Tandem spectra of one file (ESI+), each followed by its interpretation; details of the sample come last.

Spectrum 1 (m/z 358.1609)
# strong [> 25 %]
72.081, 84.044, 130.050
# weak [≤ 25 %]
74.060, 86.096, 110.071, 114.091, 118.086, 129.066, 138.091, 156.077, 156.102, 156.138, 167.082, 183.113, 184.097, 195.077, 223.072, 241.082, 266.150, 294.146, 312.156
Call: Composition C15H24N3O7+; not identified further. Class: Carboxylic acids and derivatives. Retention time: 2.6 min.
Annotated peaks: 241.082 = C10H13N2O5+ loss of C5H11NO2; 223.072 = C10H11N2O4+ loss of C5H13NO3; 195.077 = C9H11N2O3+ loss of C6H13NO4; 184.097 = C9H14NO3+ loss of C6H10N2O4; 167.082 = C8H11N2O2+ loss of C7H13NO5; 156.138 = C9H18NO+; 156.102 = C8H14NO2+; 156.077 = C6H10N3O2+; 138.091 = C8H12NO+; 130.050 = C5H8NO3+; 118.086 = C5H12NO2+; 110.071 = C5H8N3+; 84.044 = C4H6NO+; 72.081 = C4H10N+

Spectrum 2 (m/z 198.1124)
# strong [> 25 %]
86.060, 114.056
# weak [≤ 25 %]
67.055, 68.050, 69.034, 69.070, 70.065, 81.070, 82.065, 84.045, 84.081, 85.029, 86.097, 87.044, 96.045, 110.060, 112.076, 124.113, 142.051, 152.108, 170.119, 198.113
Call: Composition C10H16NO3+; not identified further. Possibly formed in the source. Retention time: 2.6 min.
Annotated peaks: 198.113 = C10H16NO3+ precursor; 124.113 = C8H14N+ loss of C2H2O3; 114.056 = C5H8NO2+ loss of C5H8O; 96.045 = C5H6NO+ loss of C5H10O2; 86.097 = C5H12N+ loss of C5H4O3; 86.060 = C4H8NO+ loss of C6H8O2; 85.029 = C4H5O2+ loss of C6H11NO; 84.081 = C5H10N+ loss of C5H6O3; 84.045 = C4H6NO+ loss of C6H10O2; 82.065 = C5H8N+ loss of C5H8O3; 70.065 = C4H8N+ loss of C6H8O3; 69.070 = C5H9+ loss of C5H7NO3; 69.034 = C4H5O+ loss of C6H11NO2; 68.050 = C4H6N+ loss of C6H10O3; 67.055 = C5H7+ loss of C5H9NO3

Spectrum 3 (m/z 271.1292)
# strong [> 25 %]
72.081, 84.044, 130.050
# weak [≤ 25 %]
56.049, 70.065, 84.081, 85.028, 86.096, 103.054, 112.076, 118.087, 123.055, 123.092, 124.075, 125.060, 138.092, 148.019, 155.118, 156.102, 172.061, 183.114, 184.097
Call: Composition C12H19N2O5+; not identified further. Retention time: 2.7 min.
Annotated peaks: 184.097 = C9H14NO3+ loss of C3H5NO2; 156.102 = C8H14NO2+ loss of C4H5NO3; 155.118 = C8H15N2O+ loss of C4H4O4; 138.092 = C8H12NO+ loss of C4H7NO4; 130.050 = C5H8NO3+ loss of C7H11NO2; 112.076 = C6H10NO+ loss of C6H9NO4; 85.028 = C4H5O2+ loss of C8H14N2O3; 84.081 = C5H10N+ loss of C7H9NO5; 84.044 = C4H6NO+ loss of C8H13NO4; 72.081 = C4H10N+ loss of C8H9NO5; 70.065 = C4H8N+; 56.049 = C3H6N+

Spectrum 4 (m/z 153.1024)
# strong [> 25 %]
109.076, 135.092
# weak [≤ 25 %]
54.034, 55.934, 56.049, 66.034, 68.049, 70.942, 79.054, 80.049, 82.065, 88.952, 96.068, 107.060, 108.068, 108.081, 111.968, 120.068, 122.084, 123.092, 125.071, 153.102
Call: Ion C8H13N2O+, likely [M+H]+ of C8H12N2O; structure open. Retention time: 2.7 min.
Annotated peaks: 153.102 = C8H13N2O+ precursor; 135.092 = C8H11N2+ loss of H2O; 125.071 = C6H9N2O+ loss of C2H4; 109.076 = C6H9N2+ loss of C2H4O; 107.060 = C6H7N2+ loss of C2H6O; 82.065 = C5H8N+ loss of C3H5NO; 80.049 = C5H6N+ loss of C3H7NO; 66.034 = C4H4N+ loss of C4H9NO

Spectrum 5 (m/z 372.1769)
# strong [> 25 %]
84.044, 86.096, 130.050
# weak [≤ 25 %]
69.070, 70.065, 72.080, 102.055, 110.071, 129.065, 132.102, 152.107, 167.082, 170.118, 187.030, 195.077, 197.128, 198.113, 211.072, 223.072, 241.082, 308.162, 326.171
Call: Composition C16H26N3O7+; not identified further. Class: Carboxylic acids and derivatives. Retention time: 2.7 min.
Annotated peaks: 326.171 = C15H24N3O5+ loss of CH2O2; 241.082 = C10H13N2O5+ loss of C6H13NO2; 223.072 = C10H11N2O4+ loss of C6H15NO3; 211.072 = C9H11N2O4+ loss of C7H15NO3; 198.113 = C10H16NO3+ loss of C6H10N2O4; 197.128 = C10H17N2O2+ loss of C6H9NO5; 195.077 = C9H11N2O3+ loss of C7H15NO4; 170.118 = C9H16NO2+; 167.082 = C8H11N2O2+; 152.107 = C9H14NO+; 132.102 = C6H14NO2+; 130.050 = C5H8NO3+; 129.065 = C5H9N2O2+; 110.071 = C5H8N3+; 102.055 = C4H8NO2+; 86.096 = C5H12N+; 84.044 = C4H6NO+; 72.080 = C4H10N+; 70.065 = C4H8N+; 69.070 = C5H9+

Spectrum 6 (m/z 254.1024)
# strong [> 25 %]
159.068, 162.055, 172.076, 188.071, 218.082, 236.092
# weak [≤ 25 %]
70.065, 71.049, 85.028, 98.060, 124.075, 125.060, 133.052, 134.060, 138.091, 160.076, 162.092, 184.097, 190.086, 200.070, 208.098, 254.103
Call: Ion C12H16NO5+, likely [M+H]+ of C12H15NO5; structure open. Retention time: 2.7 min.
Annotated peaks: 254.103 = C12H16NO5+ precursor; 236.092 = C12H14NO4+ loss of H2O; 218.082 = C12H12NO3+ loss of 2 H2O; 208.098 = C11H14NO3+ loss of CH2O2; 200.070 = C12H10NO2+ loss of 3 H2O; 190.086 = C11H12NO2+ loss of CH2O2 + H2O; 188.071 = C11H10NO2+ loss of CH6O3; 184.097 = C9H14NO3+ loss of C3H2O2; 172.076 = C11H10NO+ loss of CH6O4; 162.092 = C10H12NO+ loss of C2H4O4; 162.055 = C9H8NO2+ loss of C3H8O3; 160.076 = C10H10NO+ loss of C2H6O4; 159.068 = C10H9NO+•; 138.091 = C8H12NO+ loss of C4H4O4; 134.060 = C8H8NO+ loss of C4H8O4; 133.052 = C8H7NO+•; 125.060 = C7H9O2+ loss of C5H7NO3; 124.075 = C7H10NO+ loss of C5H6O4; 98.060 = C5H8NO+ loss of C7H8O4; 85.028 = C4H5O2+ loss of C8H11NO3; 71.049 = C4H7O+ loss of C8H9NO4; 70.065 = C4H8N+ loss of C8H8O5

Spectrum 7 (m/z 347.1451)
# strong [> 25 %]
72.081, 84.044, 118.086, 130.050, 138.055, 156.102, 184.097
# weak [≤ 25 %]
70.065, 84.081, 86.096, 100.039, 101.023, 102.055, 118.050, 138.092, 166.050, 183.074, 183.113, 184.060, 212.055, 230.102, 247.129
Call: Ion C14H23N2O8+, likely [M+H]+ of C14H22N2O8; structure open. Class: Carboxylic acids and derivatives. Retention time: 2.7 min.
Annotated peaks: 230.102 = C10H16NO5+ loss of C4H7NO3; 212.055 = C9H10NO5+ loss of C5H13NO3; 184.097 = C9H14NO3+ loss of C5H9NO5; 184.060 = C8H10NO4+ loss of C6H13NO4; 166.050 = C8H8NO3+ loss of C6H15NO5; 156.102 = C8H14NO2+ loss of C6H9NO6; 138.092 = C8H12NO+; 138.055 = C7H8NO2+; 130.050 = C5H8NO3+; 118.086 = C5H12NO2+; 118.050 = C4H8NO3+; 102.055 = C4H8NO2+; 101.023 = C4H5O3+; 100.039 = C4H6NO2+; 84.044 = C4H6NO+; 72.081 = C4H10N+
Chance of each structure for C14H22N2O8 [M+H]+: CC(C)C(NC(=O)CCC(NC(=O)CCC(=O)O)C(=O)O)C(=O)O (in silico), p=21%; none of these, p=79%

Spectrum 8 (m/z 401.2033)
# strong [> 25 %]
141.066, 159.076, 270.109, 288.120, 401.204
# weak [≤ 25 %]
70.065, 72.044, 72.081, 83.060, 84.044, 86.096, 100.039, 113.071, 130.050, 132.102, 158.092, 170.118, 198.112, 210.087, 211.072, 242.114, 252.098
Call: Composition C17H29N4O7+; not identified further. Retention time: 2.7 min.
Annotated peaks: 401.204 = C17H29N4O7+ precursor; 288.120 = C11H18N3O6+ loss of C6H11NO; 270.109 = C11H16N3O5+ loss of C6H13NO2; 252.098 = C11H14N3O4+ loss of C6H15NO3; 242.114 = C10H16N3O4+ loss of C7H13NO3; 211.072 = C9H11N2O4+ loss of C8H18N2O3; 210.087 = C9H12N3O3+ loss of C8H17NO4; 198.112 = C10H16NO3+; 170.118 = C9H16NO2+; 159.076 = C6H11N2O3+; 158.092 = C6H12N3O2+; 141.066 = C6H9N2O2+; 132.102 = C6H14NO2+; 130.050 = C5H8NO3+; 113.071 = C5H9N2O+; 100.039 = C4H6NO2+; 86.096 = C5H12N+; 84.044 = C4H6NO+; 83.060 = C4H7N2+; 72.081 = C4H10N+; 72.044 = C3H6NO+; 70.065 = C4H8N+

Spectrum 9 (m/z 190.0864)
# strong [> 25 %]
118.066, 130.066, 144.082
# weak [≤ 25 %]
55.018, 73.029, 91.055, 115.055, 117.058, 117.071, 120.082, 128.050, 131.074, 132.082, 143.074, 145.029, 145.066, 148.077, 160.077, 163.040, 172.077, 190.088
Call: Composition C11H12NO2+; not identified further. This ion alone may not settle the call. Retention time: 2.7 min.
Annotated peaks: 190.088 = C11H12NO2+ precursor; 130.066 = C9H8N+ loss of C2H4O2; 120.082 = C8H10N+ loss of C3H2O2; 118.066 = C8H8N+ loss of C3H4O2; 117.071 = C9H9+ loss of C2H3NO2; 73.029 = C3H5O2+ loss of C8H7N

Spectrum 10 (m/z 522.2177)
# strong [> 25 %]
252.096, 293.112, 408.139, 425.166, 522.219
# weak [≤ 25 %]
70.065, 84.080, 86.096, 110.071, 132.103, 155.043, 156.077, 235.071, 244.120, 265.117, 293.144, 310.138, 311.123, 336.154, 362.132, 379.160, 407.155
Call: Ion C21H33N5NaO9+, likely [M+Na]+ of C21H33N5O9; structure open. This ion alone may not settle the call. Retention time: 2.8 min.
Annotated peaks: 522.219 = C21H33N5NaO9+ precursor; 408.139 = C18H22N3O8+ loss of C3H11N2NaO; 379.160 = C15H24N4NaO6+ loss of C6H9NO3; 362.132 = C15H21N3NaO6+ loss of C6H12N2O3; 310.138 = C12H21N3NaO5+; 293.112 = C12H15N5O4+•; 265.117 = C11H15N5O3+•; 252.096 = C9H15N3NaO4+; 235.071 = C11H11N2O4+; 156.077 = C6H10N3O2+; 155.043 = C4H8N2NaO3+; 132.103 = C6H14NO2+; 110.071 = C5H8N3+; 86.096 = C5H12N+; 84.080 = C5H10N+; 70.065 = C4H8N+

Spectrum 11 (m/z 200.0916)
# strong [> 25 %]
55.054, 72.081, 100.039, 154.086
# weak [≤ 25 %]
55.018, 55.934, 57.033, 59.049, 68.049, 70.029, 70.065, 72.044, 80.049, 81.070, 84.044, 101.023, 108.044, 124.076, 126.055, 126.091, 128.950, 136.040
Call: Composition C9H14NO4+; not identified further. Class: Carboxylic acids and derivatives. Retention time: 2.8 min.
Annotated peaks: 154.086 = C8H12NO2+ loss of CH2O2; 136.040 = C7H6NO2+ loss of C2H8O2; 126.091 = C7H12NO+ loss of C2H2O3; 126.055 = C6H8NO2+ loss of C3H6O2; 124.076 = C7H10NO+ loss of C2H4O3; 108.044 = C6H6NO+ loss of C3H8O3; 100.039 = C4H6NO2+ loss of C5H8O2; 84.044 = C4H6NO+ loss of C5H8O3; 80.049 = C5H6N+ loss of C4H8O4; 72.081 = C4H10N+ loss of C5H4O4; 72.044 = C3H6NO+ loss of C6H8O3; 70.029 = C3H4NO+ loss of C6H10O3; 59.049 = C3H7O+ loss of C6H7NO3; 55.054 = C4H7+ loss of C5H7NO4; 55.018 = C3H3O+ loss of C6H11NO3

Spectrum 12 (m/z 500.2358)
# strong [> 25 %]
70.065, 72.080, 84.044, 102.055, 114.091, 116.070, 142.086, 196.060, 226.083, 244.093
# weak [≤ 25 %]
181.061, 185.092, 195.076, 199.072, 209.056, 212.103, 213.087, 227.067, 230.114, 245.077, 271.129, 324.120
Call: Ion C21H34N5O9+, likely [M+H]+ of C21H33N5O9; structure open. Class: Carboxylic acids and derivatives. Retention time: 2.8 min.
Annotated peaks: 271.129 = C12H19N2O5+; 245.077 = C9H13N2O6+; 244.093 = C9H14N3O5+; 230.114 = C9H16N3O4+; 227.067 = C9H11N2O5+; 226.083 = C9H12N3O4+; 213.087 = C9H13N2O4+; 212.103 = C9H14N3O3+; 209.056 = C9H9N2O4+; 199.072 = C8H11N2O4+; 196.060 = C9H10NO4+; 195.076 = C9H11N2O3+; 185.092 = C8H13N2O3+; 181.061 = C8H9N2O3+; 142.086 = C7H12NO2+; 116.070 = C5H10NO2+; 114.091 = C6H12NO+; 102.055 = C4H8NO2+; 84.044 = C4H6NO+; 72.080 = C4H10N+; 70.065 = C4H8N+
Chance of each structure for C21H33N5O9 [M+H]+: CC(=O)NC(C(=O)NC(CCC(=O)O)C(=O)NC(CC(N)=O)C(=O)N1CCCC1C(=O)O)C(C)C (in silico), p=16%; none of these, p=84%

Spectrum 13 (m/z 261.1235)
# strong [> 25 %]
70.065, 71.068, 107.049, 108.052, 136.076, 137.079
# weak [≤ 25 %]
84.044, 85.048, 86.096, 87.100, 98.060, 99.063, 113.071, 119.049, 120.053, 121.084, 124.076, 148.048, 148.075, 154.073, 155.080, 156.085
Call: [M+H]+ of C14H16N2O3: cyclo(tyrosyl-prolyl), O=C1NC(Cc2ccc(O)cc2)C(=O)N2CCCC12, or an isomer much like it. Retention time: 2.8 min.
Annotated peaks: 136.076 = C8H10NO+ loss of C6H7NO2; 124.076 = C7H10NO+ loss of C7H7NO2; 119.049 = C8H7O+ loss of C6H10N2O2; 113.071 = C5H9N2O+ loss of C9H8O2; 107.049 = C7H7O+ loss of C7H10N2O2; 98.060 = C5H8NO+ loss of C9H9NO2; 86.096 = C5H12N+ loss of C9H5NO3; 84.044 = C4H6NO+ loss of C10H11NO2; 70.065 = C4H8N+ loss of C10H9NO3
Chance of each structure for C14H16N2O3 [M+H]+: cyclo(tyrosyl-prolyl), O=C1NC(Cc2ccc(O)cc2)C(=O)N2CCCC12, p=40%; O=C1NC2CCCN(C2=O)C1Cc1ccc(O)cc1, p=4%; none of these, p=56%

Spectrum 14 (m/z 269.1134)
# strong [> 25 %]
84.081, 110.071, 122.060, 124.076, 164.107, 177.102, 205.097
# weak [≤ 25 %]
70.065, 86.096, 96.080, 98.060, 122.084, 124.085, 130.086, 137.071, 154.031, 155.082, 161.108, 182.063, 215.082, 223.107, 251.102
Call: Ion C12H17N2O5+, likely [M+H]+ of C12H16N2O5; structure open. Retention time: 2.8 min.
Annotated peaks: 251.102 = C12H15N2O4+ loss of H2O; 223.107 = C11H15N2O3+ loss of CH2O2; 215.082 = C12H11N2O2+ loss of 3 H2O; 205.097 = C11H13N2O2+ loss of CH2O2 + H2O; 177.102 = C10H13N2O+ loss of C2H4O4; 164.107 = C10H14NO+ loss of C2H3NO4; 161.108 = C10H13N2+ loss of C2H4O5; 155.082 = C7H11N2O2+ loss of C5H6O3; 137.071 = C7H9N2O+ loss of C5H8O4; 130.086 = C6H12NO2+ loss of C6H5NO3; 124.076 = C7H10NO+ loss of C5H7NO4; 122.084 = C7H10N2+•; 122.060 = C7H8NO+ loss of C5H9NO4; 98.060 = C5H8NO+ loss of C7H9NO4; 96.080 = C6H10N+ loss of C6H7NO5; 86.096 = C5H12N+ loss of C7H5NO5; 84.081 = C5H10N+ loss of C7H7NO5; 70.065 = C4H8N+ loss of C8H9NO5

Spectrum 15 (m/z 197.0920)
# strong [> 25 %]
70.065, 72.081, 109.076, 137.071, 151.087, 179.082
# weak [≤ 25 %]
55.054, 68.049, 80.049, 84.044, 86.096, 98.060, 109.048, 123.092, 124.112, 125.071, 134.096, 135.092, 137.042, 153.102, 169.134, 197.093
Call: Composition C9H13N2O3+; not identified further. Retention time: 2.8 min.
Annotated peaks: 197.093 = C9H13N2O3+ precursor; 179.082 = C9H11N2O2+ loss of H2O; 153.102 = C8H13N2O+ loss of CO2; 151.087 = C8H11N2O+ loss of CH2O2; 137.071 = C7H9N2O+ loss of C2H4O2; 135.092 = C8H11N2+ loss of CH2O3; 125.071 = C6H9N2O+ loss of C3H4O2; 123.092 = C7H11N2+ loss of C2H2O3; 109.076 = C6H9N2+ loss of C3H4O3; 98.060 = C5H8NO+ loss of C4H5NO2; 84.044 = C4H6NO+ loss of C5H7NO2; 80.049 = C5H6N+ loss of C4H7NO3; 72.081 = C4H10N+ loss of C5H3NO3; 70.065 = C4H8N+ loss of C5H5NO3; 68.049 = C4H6N+ loss of C5H7NO3; 55.054 = C4H7+ loss of C5H6N2O3

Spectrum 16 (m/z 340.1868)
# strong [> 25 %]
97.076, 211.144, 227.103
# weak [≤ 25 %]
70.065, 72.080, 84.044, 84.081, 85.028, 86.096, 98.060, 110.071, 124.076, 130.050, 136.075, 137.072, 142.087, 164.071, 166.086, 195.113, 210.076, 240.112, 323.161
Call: Composition C16H26N3O5+; not identified further. Retention time: 2.8 min.
Annotated peaks: 323.161 = C16H23N2O5+ loss of NH3; 240.112 = C14H14N3O+ loss of C2H12O4; 227.103 = C10H15N2O4+ loss of C6H11NO; 211.144 = C11H19N2O2+ loss of C5H7NO3; 210.076 = C10H12NO4+ loss of C6H14N2O; 195.113 = C10H15N2O2+ loss of C6H11NO3; 166.086 = C9H12NO2+ loss of C7H14N2O3; 164.071 = C9H10NO2+ loss of C7H16N2O3; 142.087 = C7H12NO2+ loss of C9H14N2O3; 137.072 = C7H9N2O+; 136.075 = C8H10NO+; 130.050 = C5H8NO3+; 124.076 = C7H10NO+; 110.071 = C5H8N3+; 98.060 = C5H8NO+; 97.076 = C5H9N2+; 86.096 = C5H12N+; 85.028 = C4H5O2+; 84.081 = C5H10N+; 84.044 = C4H6NO+; 72.080 = C4H10N+; 70.065 = C4H8N+

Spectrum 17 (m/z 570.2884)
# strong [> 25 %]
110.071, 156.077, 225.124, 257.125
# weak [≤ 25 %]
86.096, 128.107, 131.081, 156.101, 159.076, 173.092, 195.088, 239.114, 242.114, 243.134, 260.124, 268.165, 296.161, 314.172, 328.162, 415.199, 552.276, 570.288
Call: Ion C24H40N7O9+, likely [M+H]+ of C24H39N7O9; structure open. Class: Polypeptides. Retention time: 2.8 min.
Annotated peaks: 570.288 = C24H40N7O9+ precursor; 328.162 = C13H22N5O5+; 257.125 = C10H17N4O4+; 239.114 = C10H15N4O3+; 225.124 = C11H17N2O3+; 156.101 = C8H14NO2+; 156.077 = C6H10N3O2+; 128.107 = C7H14NO+; 110.071 = C5H8N3+; 86.096 = C5H12N+

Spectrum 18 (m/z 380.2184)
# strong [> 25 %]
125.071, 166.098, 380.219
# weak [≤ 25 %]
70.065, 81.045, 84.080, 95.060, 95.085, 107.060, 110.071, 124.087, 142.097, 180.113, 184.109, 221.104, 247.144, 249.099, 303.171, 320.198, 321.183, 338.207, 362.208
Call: Ion C19H30N3O5+, likely [M+H]+ of C19H29N3O5; structure open. Retention time: 2.8 min.
Annotated peaks: 380.219 = C19H30N3O5+ precursor; 362.208 = C19H28N3O4+ loss of H2O; 338.207 = C17H28N3O4+ loss of C2H2O; 303.171 = C17H23N2O3+ loss of C2H7NO2; 184.109 = C8H14N3O2+ loss of C11H16O3; 166.098 = C8H12N3O+; 125.071 = C6H9N2O+; 124.087 = C6H10N3+; 110.071 = C5H8N3+; 107.060 = C6H7N2+; 95.085 = C7H11+; 95.060 = C5H7N2+; 81.045 = C4H5N2+

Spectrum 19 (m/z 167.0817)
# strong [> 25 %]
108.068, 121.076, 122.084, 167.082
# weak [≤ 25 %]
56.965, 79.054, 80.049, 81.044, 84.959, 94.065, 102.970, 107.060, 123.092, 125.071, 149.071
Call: Ion C8H11N2O2+, likely [M+H]+ of C8H10N2O2; structure open. Retention time: 2.8 min.
Annotated peaks: 167.082 = C8H11N2O2+ precursor; 149.071 = C8H9N2O+ loss of H2O; 123.092 = C7H11N2+ loss of CO2; 122.084 = C7H10N2+•; 121.076 = C7H9N2+ loss of CH2O2; 108.068 = C6H8N2+•; 81.044 = C4H5N2+ loss of C4H6O2

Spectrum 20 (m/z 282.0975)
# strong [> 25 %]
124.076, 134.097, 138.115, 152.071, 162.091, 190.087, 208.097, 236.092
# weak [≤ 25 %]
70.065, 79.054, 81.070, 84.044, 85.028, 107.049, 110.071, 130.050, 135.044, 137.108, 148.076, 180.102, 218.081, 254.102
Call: Composition C13H16NO6+; not identified further. Retention time: 2.9 min.
Annotated peaks: 254.102 = C12H16NO5+ loss of CO; 236.092 = C12H14NO4+ loss of CH2O2; 218.081 = C12H12NO3+ loss of CH2O2 + H2O; 208.097 = C11H14NO3+ loss of C2H2O3; 190.087 = C11H12NO2+ loss of C2H4O4; 180.102 = C10H14NO2+ loss of C3H2O4; 162.091 = C10H12NO+ loss of C3H4O5; 152.071 = C8H10NO2+ loss of C5H6O4; 148.076 = C9H10NO+ loss of C4H6O5; 135.044 = C8H7O2+ loss of C5H9NO4; 134.097 = C9H12N+ loss of C4H4O6; 130.050 = C5H8NO3+ loss of C8H8O3; 124.076 = C7H10NO+ loss of C6H6O5; 107.049 = C7H7O+ loss of C6H9NO5; 85.028 = C4H5O2+ loss of C9H11NO4; 84.044 = C4H6NO+ loss of C9H10O5; 81.070 = C6H9+; 79.054 = C6H7+; 70.065 = C4H8N+

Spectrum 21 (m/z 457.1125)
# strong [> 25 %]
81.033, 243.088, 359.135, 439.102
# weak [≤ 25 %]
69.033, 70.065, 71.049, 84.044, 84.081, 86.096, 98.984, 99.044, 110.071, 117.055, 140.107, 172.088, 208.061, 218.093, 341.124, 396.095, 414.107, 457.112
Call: [M+H]+ of C17H21N4O9P. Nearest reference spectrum flavin mononucleotide, Cc1cc2nc3c(=O)[nH]c(=O)nc-3n(CC(O)C(O)C(O)COP(=O)(O)O)c2cc1C; the fit is partial, so an isomer is as likely. Retention time: 2.9 min.
Annotated peaks: 457.112 = C17H22N4O9P+ precursor; 439.102 = C17H20N4O8P+ loss of H2O; 414.107 = C16H21N3O8P+ loss of HNCO; 396.095 = C16H19N3O7P+ loss of CH3NO2; 359.135 = C17H19N4O5+ loss of H3PO4; 243.088 = C12H11N4O2+; 117.055 = C5H9O3+; 99.044 = C5H7O2+; 98.984 = H4O4P+; 81.033 = C5H5O+; 71.049 = C4H7O+; 69.033 = C4H5O+

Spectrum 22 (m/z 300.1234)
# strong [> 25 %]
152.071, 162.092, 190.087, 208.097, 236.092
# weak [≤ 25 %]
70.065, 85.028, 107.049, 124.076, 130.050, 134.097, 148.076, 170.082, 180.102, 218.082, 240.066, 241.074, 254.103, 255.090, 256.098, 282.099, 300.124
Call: Ion formula probably C17H18NO4+. Retention time: 2.9 min.
Annotated peaks: 300.124 = C17H18NO4+ precursor; 256.098 = C15H14NO3+ loss of C2H4O; 255.090 = C15H13NO3+•; 240.066 = C14H10NO3+ loss of C3H8O; 236.092 = C12H14NO4+ loss of C5H4; 218.082 = C12H12NO3+ loss of C5H6O; 208.097 = C11H14NO3+ loss of C6H4O; 190.087 = C11H12NO2+ loss of C6H6O2; 180.102 = C10H14NO2+ loss of C7H4O2; 170.082 = C8H12NO3+ loss of C9H6O; 162.092 = C10H12NO+ loss of C7H6O3; 152.071 = C8H10NO2+ loss of C9H8O2; 134.097 = C9H12N+ loss of C8H6O4; 124.076 = C7H10NO+ loss of C10H8O3; 70.065 = C4H8N+

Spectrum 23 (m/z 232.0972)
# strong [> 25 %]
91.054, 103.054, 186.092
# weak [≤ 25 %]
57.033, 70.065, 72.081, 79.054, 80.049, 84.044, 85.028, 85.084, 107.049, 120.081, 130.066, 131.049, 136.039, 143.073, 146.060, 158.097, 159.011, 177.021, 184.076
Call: Level 3: related to the [M+H]+ ion of 3-phenyl-2-pyrrolylpropanoic acid, O=C(O)C(Cc1ccccc1)n1cccc1, with +O (+15.9949 Da). Ion C13H14NO3+, neutral C13H13NO3. The scaffold is a hypothesis. Retention time: 2.9 min.
Annotated peaks: 186.092 = C12H12NO+ loss of CH2O2; 184.076 = C12H10NO+ loss of CH4O2; 131.049 = C9H7O+ loss of C4H7NO2; 107.049 = C7H7O+ loss of C6H7NO2; 103.054 = C8H7+ loss of C5H7NO3; 91.054 = C7H7+ loss of C6H7NO3; 84.044 = C4H6NO+ loss of C9H8O2; 80.049 = C5H6N+ loss of C8H8O3; 79.054 = C6H7+ loss of C7H7NO3

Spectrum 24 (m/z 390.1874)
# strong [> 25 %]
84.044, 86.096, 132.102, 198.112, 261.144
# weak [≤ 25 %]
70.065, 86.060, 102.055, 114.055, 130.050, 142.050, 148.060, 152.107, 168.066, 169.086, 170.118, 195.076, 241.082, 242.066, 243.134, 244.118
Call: Ion C16H28N3O8+, likely [M+H]+ of C16H27N3O8; structure open. Retention time: 2.9 min.
Annotated peaks: 261.144 = C11H21N2O5+ loss of C5H7NO3; 244.118 = C11H18NO5+ loss of C5H10N2O3; 241.082 = C10H13N2O5+ loss of C6H15NO3; 198.112 = C10H16NO3+ loss of C6H12N2O5; 152.107 = C9H14NO+; 142.050 = C6H8NO3+; 132.102 = C6H14NO2+; 130.050 = C5H8NO3+; 102.055 = C4H8NO2+; 86.096 = C5H12N+; 86.060 = C4H8NO+; 84.044 = C4H6NO+
Chance of each structure for C16H27N3O8 [M+H]+: CC(C)CC(NC(=O)CCC(NC(=O)CCC(N)C(=O)O)C(=O)O)C(=O)O (in silico), p=19%; none of these, p=81%

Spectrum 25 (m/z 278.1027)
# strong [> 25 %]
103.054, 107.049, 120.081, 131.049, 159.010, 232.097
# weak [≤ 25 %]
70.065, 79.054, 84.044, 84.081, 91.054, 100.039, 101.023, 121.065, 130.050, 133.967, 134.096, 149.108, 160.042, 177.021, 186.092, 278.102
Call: Ion C14H16NO5+, likely [M+H]+ of C14H15NO5; structure open. Retention time: 2.9 min.
Annotated peaks: 278.102 = C14H16NO5+ precursor; 232.097 = C13H14NO3+ loss of CH2O2; 186.092 = C12H12NO+ loss of C2H4O4; 134.096 = C9H12N+ loss of C5H4O5; 131.049 = C9H7O+ loss of C5H9NO4; 130.050 = C5H8NO3+ loss of C9H8O2; 121.065 = C8H9O+ loss of C6H7NO4; 120.081 = C8H10N+ loss of C6H6O5; 107.049 = C7H7O+ loss of C7H9NO4; 103.054 = C8H7+ loss of C6H9NO5; 101.023 = C4H5O3+ loss of C10H11NO2; 100.039 = C4H6NO2+ loss of C10H10O3; 91.054 = C7H7+ loss of C7H9NO5; 84.081 = C5H10N+ loss of C9H6O5; 84.044 = C4H6NO+ loss of C10H10O4; 79.054 = C6H7+ loss of C8H9NO5; 70.065 = C4H8N+
Chance of each structure: O=C(O)C1CCC(=O)N1C(Cc1ccccc1)C(=O)O as [M+H]+ (in silico), p=17%; 2-[[(1R)-1-carboxy-2-phenylethyl]amino]pentanedioic acid, O=C(O)CCC(NC(Cc1ccccc1)C(=O)O)C(=O)O as [M+H-H2O]+, p=7%; O=C(O)C1CC(=O)N(C(Cc2ccccc2)C(=O)O)C1 as [M+H]+, p=5%; CC(=CC(=O)O)C(=O)NC(Cc1ccccc1)C(=O)O as [M+H]+, p=4%; none of these, p=67%

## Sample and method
Sample origin: Amycolatopsis japonicum
Acquired on: Orbitrap ID-X
Preparation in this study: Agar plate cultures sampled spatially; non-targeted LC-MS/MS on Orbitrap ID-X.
Genotype: EDDS gene deletion mutant
Setting: agar plate
Dataset: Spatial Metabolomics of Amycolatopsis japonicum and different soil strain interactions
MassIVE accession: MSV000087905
